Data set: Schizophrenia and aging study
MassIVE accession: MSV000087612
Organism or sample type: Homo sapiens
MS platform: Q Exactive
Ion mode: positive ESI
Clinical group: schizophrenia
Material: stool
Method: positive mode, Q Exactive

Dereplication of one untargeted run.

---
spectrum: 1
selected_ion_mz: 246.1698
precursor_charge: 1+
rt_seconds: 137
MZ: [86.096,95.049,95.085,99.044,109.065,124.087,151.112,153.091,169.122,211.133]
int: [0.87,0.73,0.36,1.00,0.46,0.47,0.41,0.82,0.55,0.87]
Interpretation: Composition C12H24NO4+; not identified further.
Annotated peaks: m/z 95.049 C6H7O+ loss of C6H17NO3; m/z 95.085 C7H11+ loss of C5H13NO4; m/z 99.044 C5H7O2+ loss of C7H17NO2; m/z 109.065 C7H9O+ loss of C5H15NO3; m/z 151.112 C10H15O+ loss of C2H9NO3; m/z 153.091 C9H13O2+ loss of C3H11NO2; m/z 169.122 C10H17O2+ loss of C2H7NO2; m/z 211.133 C12H19O3+ loss of H2O + NH3

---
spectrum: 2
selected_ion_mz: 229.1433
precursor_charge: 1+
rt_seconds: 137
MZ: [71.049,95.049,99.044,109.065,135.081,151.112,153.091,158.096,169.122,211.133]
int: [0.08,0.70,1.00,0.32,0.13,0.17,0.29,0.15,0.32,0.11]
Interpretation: C12H21O4+; most likely C12H20O4 as [M+H]+. No structure assigned.
Annotated peaks: m/z 71.049 C4H7O+ loss of C8H14O3; m/z 95.049 C6H7O+ loss of C6H14O3; m/z 99.044 C5H7O2+ loss of C7H14O2; m/z 109.065 C7H9O+ loss of C5H12O3; m/z 135.081 C9H11O+ loss of C3H10O3; m/z 151.112 C10H15O+ loss of C2H6O3; m/z 153.091 C9H13O2+ loss of C3H8O2; m/z 169.122 C10H17O2+ loss of C2H4O2; m/z 211.133 C12H19O3+ loss of H2O
Candidates for C12H20O4 [M+H]+, with the chance of each: 11-hydroxydodecane-2,5,8-trione, CC(=O)CCC(=O)CCC(=O)CCC(C)O, p=0.10; other, p=0.90

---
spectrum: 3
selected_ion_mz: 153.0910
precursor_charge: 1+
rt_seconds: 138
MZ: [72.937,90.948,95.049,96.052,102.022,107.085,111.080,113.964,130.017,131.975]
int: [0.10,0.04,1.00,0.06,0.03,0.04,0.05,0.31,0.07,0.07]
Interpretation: C9H13O2+; most likely C9H12O2 as [M+H]+. No structure assigned.
Annotated peaks: m/z 95.049 C6H7O+ loss of C3H6O; m/z 111.080 C7H11O+ loss of C2H2O

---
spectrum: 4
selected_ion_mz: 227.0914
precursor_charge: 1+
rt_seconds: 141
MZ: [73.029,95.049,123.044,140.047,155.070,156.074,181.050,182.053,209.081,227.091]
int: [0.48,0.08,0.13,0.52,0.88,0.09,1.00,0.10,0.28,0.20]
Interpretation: C11H15O5+; most likely C11H14O5 as [M+H]+. No structure assigned.
Annotated peaks: m/z 73.029 C3H5O2+ loss of C8H10O3; m/z 95.049 C6H7O+ loss of C5H8O4; m/z 123.044 C7H7O2+ loss of C4H8O3; m/z 140.047 C7H8O3+•; m/z 155.070 C8H11O3+ loss of C3H4O2; m/z 181.050 C9H9O4+ loss of C2H6O; m/z 209.081 C11H13O4+ loss of H2O; m/z 227.091 C11H15O5+ precursor
Candidates for C11H14O5 [M+H]+, with the chance of each: COc1cc(C(=O)CCO)cc(OC)c1O, p=0.44; COc1cc(C(=O)CCO)cc(CO)c1O, p=0.03; other, p=0.53

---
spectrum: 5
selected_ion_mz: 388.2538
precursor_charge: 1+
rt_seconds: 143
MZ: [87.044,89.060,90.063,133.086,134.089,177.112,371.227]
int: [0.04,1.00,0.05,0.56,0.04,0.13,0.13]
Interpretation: Best structure, with high confidence: Octaethylene glycol, OCCOCCOCCOCCOCCOCCOCCOCCO (C16H34O9, [M+NH4]+). Likely class: Organooxygen compounds.
Annotated peaks: m/z 87.044 C4H7O2+; m/z 89.060 C4H9O2+ (*CCOCCO); m/z 133.086 C6H13O3+ (*CCOCCOCCO); m/z 177.112 C8H17O4+ (*CCOCCOCCOCCO); m/z 371.227 C16H35O9+ loss of NH3
Candidates for C16H34O9 [M+NH4]+, with the chance of each: Octaethylene glycol, OCCOCCOCCOCCOCCOCCOCCOCCO, p=0.90; other, p=0.10

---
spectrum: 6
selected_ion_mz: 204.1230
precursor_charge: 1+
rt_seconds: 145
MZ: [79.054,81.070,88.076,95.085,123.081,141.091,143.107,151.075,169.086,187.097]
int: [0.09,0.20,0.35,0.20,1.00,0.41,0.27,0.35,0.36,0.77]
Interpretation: Composition C9H18NO4+; not identified further.
Annotated peaks: m/z 79.054 C6H7+ loss of C3H11NO4; m/z 81.070 C6H9+ loss of C3H9NO4; m/z 95.085 C7H11+ loss of C2H7NO4; m/z 123.081 C8H11O+ loss of CH7NO3; m/z 141.091 C8H13O2+ loss of CH5NO2; m/z 143.107 C8H15O2+ loss of CH3NO2; m/z 151.075 C9H11O2+ loss of 2 H2O + NH3; m/z 169.086 C9H13O3+ loss of H2O + NH3; m/z 187.097 C9H15O4+ loss of NH3

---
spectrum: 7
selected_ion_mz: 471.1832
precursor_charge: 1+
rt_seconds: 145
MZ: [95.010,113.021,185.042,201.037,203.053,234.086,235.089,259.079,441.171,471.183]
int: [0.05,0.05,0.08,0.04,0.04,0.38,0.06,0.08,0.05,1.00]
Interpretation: C20H32NaO11+; most likely C20H32O11 as [M+Na]+. No structure assigned.
Annotated peaks: m/z 95.010 C3H4NaO2+; m/z 113.021 C3H6NaO3+; m/z 185.042 C6H10NaO5+; m/z 201.037 C6H10NaO6+; m/z 203.053 C6H12NaO6+; m/z 234.086 C11H15NaO4+•; m/z 259.079 C9H16NaO7+; m/z 471.183 C20H32NaO11+ precursor
Candidates for C20H32O11 [M+Na]+, with the chance of each: COc1cc(CCCO)cc(OC)c1OC(CO)COC1OC(CO)C(O)C(O)C1O (in silico), p=0.19; COc1cc(OC(CO)COC2OC(CO)C(O)C(O)C2O)c(OC)cc1CCCO, p=0.13; other, p=0.68

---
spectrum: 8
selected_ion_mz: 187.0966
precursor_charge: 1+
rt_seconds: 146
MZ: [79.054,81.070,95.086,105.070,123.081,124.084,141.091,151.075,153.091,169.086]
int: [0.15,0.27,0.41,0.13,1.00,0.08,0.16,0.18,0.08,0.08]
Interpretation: Composition C9H15O4+; not identified further.
Annotated peaks: m/z 79.054 C6H7+ loss of C3H8O4; m/z 81.070 C6H9+ loss of C3H6O4; m/z 95.086 C7H11+ loss of C2H4O4; m/z 105.070 C8H9+ loss of CH6O4; m/z 123.081 C8H11O+ loss of CH2O2 + H2O; m/z 141.091 C8H13O2+ loss of CH2O2; m/z 151.075 C9H11O2+ loss of 2 H2O; m/z 169.086 C9H13O3+ loss of H2O

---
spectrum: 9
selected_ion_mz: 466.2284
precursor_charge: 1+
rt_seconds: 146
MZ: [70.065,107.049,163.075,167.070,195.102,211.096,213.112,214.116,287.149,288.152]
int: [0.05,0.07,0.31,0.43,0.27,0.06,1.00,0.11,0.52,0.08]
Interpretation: C20H36NO11+; most likely C20H32O11 as [M+NH4]+. No structure assigned.
Annotated peaks: m/z 107.049 C7H7O+; m/z 163.075 C10H11O2+; m/z 167.070 C9H11O3+; m/z 195.102 C11H15O3+; m/z 211.096 C11H15O4+; m/z 213.112 C11H17O4+; m/z 287.149 C14H23O6+ loss of C6H13NO5
Candidates for C20H32O11 [M+NH4]+, with the chance of each: COc1cc(CCCO)cc(OC)c1OC(CO)COC1OC(CO)C(O)C(O)C1O (in silico), p=0.14; COc1cc(OC(CO)COC2OC(CO)C(O)C(O)C2O)c(OC)cc1CCCO, p=0.06; other, p=0.80

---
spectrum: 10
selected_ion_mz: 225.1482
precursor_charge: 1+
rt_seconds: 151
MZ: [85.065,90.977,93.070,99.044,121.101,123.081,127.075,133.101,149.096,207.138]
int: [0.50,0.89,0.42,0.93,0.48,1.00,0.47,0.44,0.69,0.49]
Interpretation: C13H21O3+; most likely C13H20O3 as [M+H]+. No structure assigned.
Annotated peaks: m/z 85.065 C5H9O+ loss of C8H12O2; m/z 93.070 C7H9+ loss of C6H12O3; m/z 99.044 C5H7O2+ loss of C8H14O; m/z 121.101 C9H13+ loss of C4H8O3; m/z 123.081 C8H11O+ loss of C5H10O2; m/z 127.075 C7H11O2+ loss of C6H10O; m/z 133.101 C10H13+ loss of C3H8O3; m/z 149.096 C10H13O+ loss of C3H8O2; m/z 207.138 C13H19O2+ loss of H2O

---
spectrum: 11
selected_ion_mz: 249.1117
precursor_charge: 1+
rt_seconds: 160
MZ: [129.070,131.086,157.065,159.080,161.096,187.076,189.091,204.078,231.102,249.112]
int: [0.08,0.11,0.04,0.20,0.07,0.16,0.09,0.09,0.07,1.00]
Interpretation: Composition C14H17O4+; not identified further.
Annotated peaks: m/z 129.070 C10H9+ loss of C4H8O4; m/z 131.086 C10H11+ loss of C4H6O4; m/z 157.065 C11H9O+ loss of C3H8O3; m/z 159.080 C11H11O+ loss of C3H6O3; m/z 161.096 C11H13O+ loss of C3H4O3; m/z 187.076 C12H11O2+ loss of C2H6O2; m/z 189.091 C12H13O2+ loss of C2H4O2; m/z 204.078 C12H12O3+•; m/z 231.102 C14H15O3+ loss of H2O; m/z 249.112 C14H17O4+ precursor

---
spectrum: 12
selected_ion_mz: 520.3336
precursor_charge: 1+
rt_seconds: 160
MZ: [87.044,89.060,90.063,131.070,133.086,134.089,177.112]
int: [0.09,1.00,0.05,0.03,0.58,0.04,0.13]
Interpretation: C22H46O12, seen as [M+NH4]+. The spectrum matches undecaethylene glycol, OCCOCCOCCOCCOCCOCCOCCOCCOCCOCCOCCO (MSI level 2).
Annotated peaks: m/z 87.044 C4H7O2+; m/z 89.060 C4H9O2+ (*CCOCCO); m/z 131.070 C6H11O3+; m/z 133.086 C6H13O3+ (*CCOCCOCCO); m/z 177.112 C8H17O4+ (*CCOCCOCCOCCO)

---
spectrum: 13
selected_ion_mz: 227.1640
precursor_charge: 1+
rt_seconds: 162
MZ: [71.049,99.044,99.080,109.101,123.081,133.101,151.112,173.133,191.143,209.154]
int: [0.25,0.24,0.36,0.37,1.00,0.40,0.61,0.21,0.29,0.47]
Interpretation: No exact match. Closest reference: 7-methylidene-10-oxo-4-propan-2-ylundec-5-enoic acid, C=C(C=CC(CCC(=O)O)C(C)C)CCC(C)=O ([M+H]+ 253.1798), shifted by -26.0157 (-C2H2). So [M+H]+ of C13H22O3. The scaffold is a hypothesis.
Annotated peaks: m/z 71.049 C4H7O+ loss of C9H16O2; m/z 99.044 C5H7O2+ loss of C8H16O; m/z 109.101 C8H13+ loss of C5H10O3; m/z 123.081 C8H11O+ loss of C5H12O2; m/z 133.101 C10H13+ loss of C3H10O3; m/z 151.112 C10H15O+ loss of C3H8O2; m/z 173.133 C13H17+ loss of 3 H2O; m/z 191.143 C13H19O+ loss of 2 H2O; m/z 209.154 C13H21O2+ loss of H2O

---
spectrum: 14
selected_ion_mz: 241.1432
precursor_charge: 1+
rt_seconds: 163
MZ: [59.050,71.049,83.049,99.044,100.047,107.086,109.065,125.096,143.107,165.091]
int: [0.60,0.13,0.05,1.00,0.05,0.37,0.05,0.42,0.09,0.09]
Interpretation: C13H21O4+; most likely C13H20O4 as [M+H]+. No structure assigned.
Annotated peaks: m/z 59.050 C3H7O+ loss of C10H14O3; m/z 71.049 C4H7O+ loss of C9H14O3; m/z 83.049 C5H7O+ loss of C8H14O3; m/z 99.044 C5H7O2+ loss of C8H14O2; m/z 107.086 C8H11+ loss of C5H10O4; m/z 109.065 C7H9O+ loss of C6H12O3; m/z 125.096 C8H13O+ loss of C5H8O3; m/z 143.107 C8H15O2+ loss of C5H6O2; m/z 165.091 C10H13O2+ loss of C3H8O2
Candidates for C13H20O4 [M+H]+, with the chance of each: 6,6-dimethylundecane-2,5,7,10-tetrone, CC(=O)CCC(=O)C(C)(C)C(=O)CCC(C)=O (in silico), p=0.13; tridecane-2,5,9,12-tetrone, CC(=O)CCC(=O)CCCC(=O)CCC(C)=O, p=0.08; CC12CCC3(OO1)C(C)(C)CCC(=O)C3(C)O2, p=0.03; other, p=0.76

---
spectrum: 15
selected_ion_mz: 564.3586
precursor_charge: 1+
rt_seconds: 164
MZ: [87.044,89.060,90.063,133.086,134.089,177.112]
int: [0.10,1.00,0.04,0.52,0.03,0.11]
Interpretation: [M+NH4]+, C24H50O13, C(COCCOCCOCCO)OCCOCCOCCOCCOCCOCCOCCOCCO, dodecaethylene glycol [level 2].
Annotated peaks: m/z 87.044 C4H7O2+; m/z 89.060 C4H9O2+ (*CCOCCO); m/z 133.086 C6H13O3+ (*CCOCCOCCO); m/z 177.112 C8H17O4+ (*CCOCCOCCOCCO)

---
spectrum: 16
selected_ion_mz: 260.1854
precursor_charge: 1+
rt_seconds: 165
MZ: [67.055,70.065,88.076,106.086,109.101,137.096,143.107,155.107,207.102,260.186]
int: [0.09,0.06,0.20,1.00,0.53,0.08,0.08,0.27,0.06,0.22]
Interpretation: Composition C13H26NO4+; not identified further.
Annotated peaks: m/z 67.055 C5H7+ loss of C8H19NO4; m/z 70.065 C4H8N+ loss of C9H18O4; m/z 88.076 C4H10NO+ loss of C9H16O3; m/z 106.086 C4H12NO2+ loss of C9H14O2; m/z 109.101 C8H13+ loss of C5H13NO4; m/z 137.096 C9H13O+ loss of C4H13NO3; m/z 143.107 C8H15O2+ loss of C5H11NO2; m/z 155.107 C9H15O2+ loss of C4H11NO2; m/z 260.186 C13H26NO4+ precursor

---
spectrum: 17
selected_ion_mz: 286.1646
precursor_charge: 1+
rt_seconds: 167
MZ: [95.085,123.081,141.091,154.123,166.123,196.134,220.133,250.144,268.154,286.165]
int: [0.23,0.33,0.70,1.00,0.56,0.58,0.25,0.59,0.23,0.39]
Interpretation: Composition C14H24NO5+; not identified further.
Annotated peaks: m/z 95.085 C7H11+ loss of C7H13NO5; m/z 123.081 C8H11O+ loss of C6H13NO4; m/z 141.091 C8H13O2+ loss of C6H11NO3; m/z 154.123 C9H16NO+ loss of C5H8O4; m/z 166.123 C10H16NO+ loss of C4H8O4; m/z 196.134 C11H18NO2+ loss of C3H6O3; m/z 220.133 C13H18NO2+ loss of CH6O3; m/z 250.144 C14H20NO3+ loss of 2 H2O; m/z 268.154 C14H22NO4+ loss of H2O; m/z 286.165 C14H24NO5+ precursor

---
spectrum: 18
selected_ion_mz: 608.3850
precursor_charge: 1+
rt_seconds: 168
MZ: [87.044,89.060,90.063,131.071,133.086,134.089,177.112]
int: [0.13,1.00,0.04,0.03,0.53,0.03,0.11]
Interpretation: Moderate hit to HO-PEG13-OH, OCCOCCOCCOCCOCCOCCOCCOCCOCCOCCOCCOCCOCCO; C26H54O14 as [M+NH4]+. The formula is firmer than the structure.
Annotated peaks: m/z 87.044 C4H7O2+; m/z 89.060 C4H9O2+; m/z 133.086 C6H13O3+; m/z 177.112 C8H17O4+

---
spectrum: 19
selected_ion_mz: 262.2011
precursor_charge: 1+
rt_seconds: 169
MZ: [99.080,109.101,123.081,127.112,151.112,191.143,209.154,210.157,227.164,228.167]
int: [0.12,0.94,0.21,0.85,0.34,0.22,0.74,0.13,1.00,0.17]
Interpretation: C13H28NO4+; most likely C13H24O4 as [M+NH4]+. No structure assigned.
Annotated peaks: m/z 99.080 C6H11O+ loss of C7H17NO3; m/z 109.101 C8H13+ loss of C5H15NO4; m/z 123.081 C8H11O+ loss of C5H17NO3; m/z 127.112 C8H15O+ loss of C5H13NO3; m/z 151.112 C10H15O+ loss of C3H13NO3; m/z 191.143 C13H19O+ loss of H9NO3; m/z 209.154 C13H21O2+ loss of 2 H2O + NH3; m/z 227.164 C13H23O3+ loss of H2O + NH3
Candidates for C13H24O4 [M+NH4]+, with the chance of each: CC(=O)CCC(O)C1(C)CCC(C(C)(C)O)O1, p=0.11; other, p=0.89

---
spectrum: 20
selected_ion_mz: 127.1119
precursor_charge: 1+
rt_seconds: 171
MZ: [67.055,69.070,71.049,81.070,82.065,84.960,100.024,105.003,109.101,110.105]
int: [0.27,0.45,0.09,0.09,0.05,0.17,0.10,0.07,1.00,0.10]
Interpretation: Composition C8H15O+; not identified further.
Annotated peaks: m/z 67.055 C5H7+ loss of C3H8O; m/z 69.070 C5H9+ loss of C3H6O; m/z 71.049 C4H7O+ loss of C4H8; m/z 81.070 C6H9+ loss of C2H6O; m/z 109.101 C8H13+ loss of H2O
Candidates for C8H14O [M+H]+, with the chance of each: sulcatone, CC(=O)CCC=C(C)C, p=0.32; 5-Octen-2-one, CCC=CCCC(C)=O, p=0.05; 5-Methyl-5-hepten-2-one, CC=C(C)CCC(C)=O, p=0.05; other, p=0.58

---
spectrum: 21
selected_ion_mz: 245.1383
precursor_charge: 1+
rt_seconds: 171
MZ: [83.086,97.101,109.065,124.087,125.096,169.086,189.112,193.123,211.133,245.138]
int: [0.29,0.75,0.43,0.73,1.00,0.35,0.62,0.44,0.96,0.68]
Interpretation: Formula only (level 4): C12H20O5, [M+H]+.
Annotated peaks: m/z 83.086 C6H11+ loss of C6H10O5; m/z 97.101 C7H13+ loss of C5H8O5; m/z 109.065 C7H9O+ loss of C5H12O4; m/z 125.096 C8H13O+ loss of C4H8O4; m/z 169.086 C9H13O3+ loss of C3H8O2; m/z 189.112 C9H17O4+ loss of C3H4O; m/z 245.138 C12H21O5+ precursor

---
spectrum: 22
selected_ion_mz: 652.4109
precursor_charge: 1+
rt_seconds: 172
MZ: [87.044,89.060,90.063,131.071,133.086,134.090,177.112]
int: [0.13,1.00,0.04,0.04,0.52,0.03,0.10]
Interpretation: C28H58O15, [M+NH4]+: HO-PEG14-OH or an isomer (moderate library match). OCCOCCOCCOCCOCCOCCOCCOCCOCCOCCOCCOCCOCCOCCO.
Annotated peaks: m/z 87.044 C4H7O2+; m/z 89.060 C4H9O2+; m/z 131.071 C6H11O3+; m/z 133.086 C6H13O3+; m/z 177.112 C8H17O4+

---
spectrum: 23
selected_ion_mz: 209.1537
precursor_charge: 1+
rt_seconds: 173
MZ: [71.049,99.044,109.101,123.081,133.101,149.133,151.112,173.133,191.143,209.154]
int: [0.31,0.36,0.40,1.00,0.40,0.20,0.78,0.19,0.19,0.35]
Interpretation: Composition C13H21O2+; not identified further.
Annotated peaks: m/z 71.049 C4H7O+ loss of C9H14O; m/z 99.044 C5H7O2+ loss of C8H14; m/z 109.101 C8H13+ loss of C5H8O2; m/z 123.081 C8H11O+ loss of C5H10O; m/z 133.101 C10H13+ loss of C3H8O2; m/z 149.133 C11H17+ loss of C2H4O2; m/z 151.112 C10H15O+ loss of C3H6O; m/z 173.133 C13H17+ loss of 2 H2O; m/z 191.143 C13H19O+ loss of H2O; m/z 209.154 C13H21O2+ precursor

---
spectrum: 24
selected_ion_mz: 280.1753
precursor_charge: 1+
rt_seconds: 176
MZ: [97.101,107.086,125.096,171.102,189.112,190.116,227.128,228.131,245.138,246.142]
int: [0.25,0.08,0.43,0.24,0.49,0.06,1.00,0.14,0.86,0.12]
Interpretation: C12H26NO6+; most likely C12H22O6 as [M+NH4]+. No structure assigned.
Annotated peaks: m/z 97.101 C7H13+ loss of C5H13NO6; m/z 107.086 C8H11+ loss of C4H15NO6; m/z 125.096 C8H13O+ loss of C4H13NO5; m/z 171.102 C9H15O3+ loss of C3H11NO3; m/z 189.112 C9H17O4+ loss of C3H9NO2; m/z 227.128 C12H19O4+ loss of 2 H2O + NH3; m/z 245.138 C12H21O5+ loss of H2O + NH3

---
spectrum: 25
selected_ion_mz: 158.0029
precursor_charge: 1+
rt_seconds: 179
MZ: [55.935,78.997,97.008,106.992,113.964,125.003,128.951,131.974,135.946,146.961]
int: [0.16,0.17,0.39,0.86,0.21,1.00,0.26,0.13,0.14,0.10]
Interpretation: Unknown.

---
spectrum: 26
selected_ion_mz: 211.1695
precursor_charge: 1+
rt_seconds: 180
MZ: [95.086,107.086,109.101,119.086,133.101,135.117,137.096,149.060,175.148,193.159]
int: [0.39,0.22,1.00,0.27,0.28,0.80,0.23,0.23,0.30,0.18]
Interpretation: Composition C13H23O2+; not identified further.
Annotated peaks: m/z 95.086 C7H11+ loss of C6H12O2; m/z 107.086 C8H11+ loss of C5H12O2; m/z 109.101 C8H13+ loss of C5H10O2; m/z 133.101 C10H13+ loss of C3H10O2; m/z 135.117 C10H15+ loss of C3H8O2; m/z 137.096 C9H13O+ loss of C4H10O; m/z 175.148 C13H19+ loss of 2 H2O; m/z 193.159 C13H21O+ loss of H2O

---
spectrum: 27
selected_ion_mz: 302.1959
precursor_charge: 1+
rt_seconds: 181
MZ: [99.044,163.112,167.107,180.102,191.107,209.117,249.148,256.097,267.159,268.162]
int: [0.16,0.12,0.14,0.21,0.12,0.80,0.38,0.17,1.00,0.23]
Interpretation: C15H28NO5+; most likely C15H24O5 as [M+NH4]+. No structure assigned.
Annotated peaks: m/z 99.044 C5H7O2+; m/z 163.112 C11H15O+ loss of C4H13NO4; m/z 167.107 C10H15O2+ loss of C5H13NO3; m/z 191.107 C12H15O2+ loss of C3H13NO3; m/z 209.117 C12H17O3+ loss of C3H11NO2; m/z 249.148 C15H21O3+ loss of 2 H2O + NH3; m/z 267.159 C15H23O4+ loss of H2O + NH3

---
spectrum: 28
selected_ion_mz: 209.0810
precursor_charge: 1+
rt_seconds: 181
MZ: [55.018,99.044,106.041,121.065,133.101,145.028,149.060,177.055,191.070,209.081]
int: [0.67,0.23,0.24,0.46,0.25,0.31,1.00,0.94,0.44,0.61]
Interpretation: Composition C11H13O4+; not identified further.
Annotated peaks: m/z 55.018 C3H3O+ loss of C8H10O3; m/z 99.044 C5H7O2+ loss of C6H6O2; m/z 106.041 C7H6O+•; m/z 121.065 C8H9O+ loss of C3H4O3; m/z 145.028 C9H5O2+ loss of C2H8O2; m/z 149.060 C9H9O2+ loss of C2H4O2; m/z 177.055 C10H9O3+ loss of CH4O; m/z 191.070 C11H11O3+ loss of H2O; m/z 209.081 C11H13O4+ precursor

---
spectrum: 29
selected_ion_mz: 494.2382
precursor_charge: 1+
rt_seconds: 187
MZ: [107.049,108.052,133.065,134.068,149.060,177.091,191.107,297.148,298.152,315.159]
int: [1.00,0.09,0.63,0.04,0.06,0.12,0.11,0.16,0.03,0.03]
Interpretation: [M+NH4]+, C25H32O9, O=C(CCc1ccc(O)cc1)CC(CCc1ccc(O)cc1)OC1OC(CO)C(O)C(O)C1O, 1,7-bis(4-hydroxyphenyl)-5-[(2R,3R,4S,5S,6R)-3,4,5-trihydroxy-6-(hydroxymethyl)oxan-2-yl]oxyheptan-3-one [level 2] No standard was run, so an isomer is possible.
Annotated peaks: m/z 107.049 C7H7O+; m/z 133.065 C9H9O+; m/z 149.060 C9H9O2+; m/z 177.091 C11H13O2+; m/z 191.107 C12H15O2+; m/z 297.148 C19H21O3+ loss of C6H15NO6; m/z 315.159 C19H23O4+ loss of C6H13NO5

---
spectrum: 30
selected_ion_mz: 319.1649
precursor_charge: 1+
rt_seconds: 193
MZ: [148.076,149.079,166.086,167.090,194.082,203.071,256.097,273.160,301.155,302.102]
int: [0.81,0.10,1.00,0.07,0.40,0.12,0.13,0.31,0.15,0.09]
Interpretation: C17H23N2O4+; most likely C17H22N2O4 as [M+H]+. No structure assigned.
Annotated peaks: m/z 148.076 C9H10NO+ loss of C8H13NO3; m/z 166.086 C9H12NO2+ loss of C8H11NO2; m/z 194.082 C10H12NO3+ loss of C7H11NO; m/z 203.071 C12H11O3+ loss of C5H12N2O; m/z 256.097 C15H14NO3+ loss of C2H9NO; m/z 273.160 C16H21N2O2+ loss of CH2O2; m/z 301.155 C17H21N2O3+ loss of H2O

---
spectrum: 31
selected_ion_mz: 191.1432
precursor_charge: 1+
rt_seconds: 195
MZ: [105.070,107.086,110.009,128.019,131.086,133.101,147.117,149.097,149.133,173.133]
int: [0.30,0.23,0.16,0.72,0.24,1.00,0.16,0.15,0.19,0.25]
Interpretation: Composition C13H19O+; not identified further.
Annotated peaks: m/z 105.070 C8H9+ loss of C5H10O; m/z 107.086 C8H11+ loss of C5H8O; m/z 131.086 C10H11+ loss of C3H8O; m/z 133.101 C10H13+ loss of C3H6O; m/z 147.117 C11H15+ loss of C2H4O; m/z 149.097 C10H13O+ loss of C3H6; m/z 149.133 C11H17+ loss of C2H2O; m/z 173.133 C13H17+ loss of H2O

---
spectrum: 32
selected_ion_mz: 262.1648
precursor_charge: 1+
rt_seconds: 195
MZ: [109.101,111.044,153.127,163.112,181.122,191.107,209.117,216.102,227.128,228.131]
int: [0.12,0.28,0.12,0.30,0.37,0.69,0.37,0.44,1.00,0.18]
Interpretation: C12H24NO5+; most likely C12H20O5 as [M+NH4]+. No structure assigned.
Annotated peaks: m/z 109.101 C8H13+ loss of C4H11NO5; m/z 111.044 C6H7O2+ loss of C6H17NO3; m/z 153.127 C10H17O+ loss of C2H7NO4; m/z 163.112 C11H15O+ loss of CH9NO4; m/z 181.122 C11H17O2+ loss of CH7NO3; m/z 191.107 C12H15O2+ loss of H9NO3; m/z 209.117 C12H17O3+ loss of 2 H2O + NH3; m/z 227.128 C12H19O4+ loss of H2O + NH3
Candidates for C12H20O5 [M+NH4]+, with the chance of each: 4-Oxododecanedioic acid, O=C(O)CCCCCCCC(=O)CCC(=O)O, p=0.30; 6-Oxododecanedioic acid, O=C(O)CCCCCC(=O)CCCCC(=O)O, p=0.04; other, p=0.66

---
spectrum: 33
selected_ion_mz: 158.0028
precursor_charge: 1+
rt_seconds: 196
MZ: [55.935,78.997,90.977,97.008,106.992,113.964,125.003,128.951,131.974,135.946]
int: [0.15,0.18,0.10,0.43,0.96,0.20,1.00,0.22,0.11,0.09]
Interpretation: Not annotated.

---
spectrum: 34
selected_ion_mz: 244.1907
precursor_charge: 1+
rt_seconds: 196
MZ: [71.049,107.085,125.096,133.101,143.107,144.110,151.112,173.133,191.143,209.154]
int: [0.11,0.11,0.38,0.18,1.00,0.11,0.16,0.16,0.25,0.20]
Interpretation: C13H26NO3+; most likely C13H22O3 as [M+NH4]+. No structure assigned.
Annotated peaks: m/z 71.049 C4H7O+ loss of C9H19NO2; m/z 107.085 C8H11+ loss of C5H15NO3; m/z 125.096 C8H13O+ loss of C5H13NO2; m/z 133.101 C10H13+ loss of C3H13NO3; m/z 143.107 C8H15O2+ loss of C5H11NO; m/z 151.112 C10H15O+ loss of C3H11NO2; m/z 173.133 C13H17+ loss of H9NO3; m/z 191.143 C13H19O+ loss of 2 H2O + NH3; m/z 209.154 C13H21O2+ loss of H2O + NH3

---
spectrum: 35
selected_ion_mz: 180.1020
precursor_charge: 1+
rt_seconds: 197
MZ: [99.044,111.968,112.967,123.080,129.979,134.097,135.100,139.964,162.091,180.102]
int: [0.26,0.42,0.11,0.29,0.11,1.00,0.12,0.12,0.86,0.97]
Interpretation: C10H14NO2+; most likely C10H13NO2 as [M+H]+. No structure assigned.
Annotated peaks: m/z 99.044 C5H7O2+ loss of C5H7N; m/z 123.080 C8H11O+ loss of C2H3NO; m/z 134.097 C9H12N+ loss of CH2O2; m/z 162.091 C10H12NO+ loss of H2O; m/z 180.102 C10H14NO2+ precursor

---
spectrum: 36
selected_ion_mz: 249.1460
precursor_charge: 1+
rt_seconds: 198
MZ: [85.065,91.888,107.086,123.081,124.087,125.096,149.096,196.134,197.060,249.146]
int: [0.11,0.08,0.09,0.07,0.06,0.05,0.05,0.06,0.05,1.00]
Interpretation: C13H22NaO3+; most likely C13H22O3 as [M+Na]+. No structure assigned. This ion alone may not settle the call.
Annotated peaks: m/z 85.065 C5H9O+ loss of C8H13NaO2; m/z 107.086 C8H11+ loss of C5H11NaO3; m/z 123.081 C8H11O+ loss of C5H11NaO2; m/z 125.096 C8H13O+ loss of C5H9NaO2; m/z 149.096 C10H13O+ loss of C3H9NaO2; m/z 249.146 C13H22NaO3+ precursor

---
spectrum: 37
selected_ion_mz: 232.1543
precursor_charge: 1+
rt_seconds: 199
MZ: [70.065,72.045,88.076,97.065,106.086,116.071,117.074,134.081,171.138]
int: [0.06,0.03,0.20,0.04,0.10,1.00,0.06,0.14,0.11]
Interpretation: Composition C11H22NO4+; not identified further.
Annotated peaks: m/z 70.065 C4H8N+ loss of C7H14O4; m/z 88.076 C4H10NO+ loss of C7H12O3; m/z 106.086 C4H12NO2+ loss of C7H10O2; m/z 116.071 C5H10NO2+ loss of C6H12O2; m/z 134.081 C5H12NO3+ loss of C6H10O; m/z 171.138 C10H19O2+ loss of CH3NO2

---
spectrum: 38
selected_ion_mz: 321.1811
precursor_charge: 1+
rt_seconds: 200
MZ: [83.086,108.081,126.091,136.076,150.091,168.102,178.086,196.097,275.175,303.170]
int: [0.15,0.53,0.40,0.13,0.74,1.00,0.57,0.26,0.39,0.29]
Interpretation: Composition C17H25N2O4+; not identified further.
Annotated peaks: m/z 83.086 C6H11+; m/z 108.081 C7H10N+; m/z 126.091 C7H12NO+ loss of C10H13NO3; m/z 136.076 C8H10NO+ loss of C9H15NO3; m/z 150.091 C9H12NO+ loss of C8H13NO3; m/z 168.102 C9H14NO2+ loss of C8H11NO2; m/z 178.086 C10H12NO2+ loss of C7H13NO2; m/z 196.097 C10H14NO3+ loss of C7H11NO; m/z 275.175 C16H23N2O2+ loss of CH2O2; m/z 303.170 C17H23N2O3+ loss of H2O
